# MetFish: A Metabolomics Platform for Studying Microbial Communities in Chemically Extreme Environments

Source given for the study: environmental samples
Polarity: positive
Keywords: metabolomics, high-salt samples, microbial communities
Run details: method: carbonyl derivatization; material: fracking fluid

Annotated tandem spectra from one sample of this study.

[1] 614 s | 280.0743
115.055 5 C9H7+
117.057 2
131.049 8 C9H7O+
132.081 12 C9H10N+
147.044 12 C9H7O2+
156.081 100 C11H10N+
157.088 13
160.076 32 C10H10NO+
172.075 7 C11H10NO+
188.070 11 C11H10NO2+ loss of CH4N2OS
189.078 2
192.048 11 C10H10NOS+ loss of C2H4N2O2
220.043 14 C11H10NO2S+ loss of CH4N2O
Assignment: Best ion formula, uncertain: C12H14N3O3S+.

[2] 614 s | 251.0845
57.071 9 C4H9+
59.991 5 CH2NS+
116.053 20 C5H10NS+
157.075 2
170.097 3
171.104 4
172.099 2
172.115 14
236.061 91
237.045 4
237.064 6
251.085 100 precursor
Assignment: Dansylamide, CN(C)c1cccc2c(S(N)(=O)=O)cccc12; C12H14N2O2S, [M+H]+. No standard was run. Class: Naphthalenes.
Ranked candidates for C12H14N2O2S [M+H]+: Dansylamide, CN(C)c1cccc2c(S(N)(=O)=O)cccc12, p=0.91; something else, p=0.09

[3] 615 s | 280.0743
115.054 6 C9H7+
117.057 3
131.049 7 C9H7O+
132.081 12 C9H10N+
146.060 2
147.044 10 C9H7O2+
156.081 100 C11H10N+
157.088 15
160.076 36 C10H10NO+
161.079 2
172.076 8 C11H10NO+
188.070 11 C11H10NO2+ loss of CH4N2OS
189.078 2
192.048 10 C10H10NOS+ loss of C2H4N2O2
220.043 14 C11H10NO2S+ loss of CH4N2O
Assignment: Best ion formula, uncertain: C12H14N3O3S+.
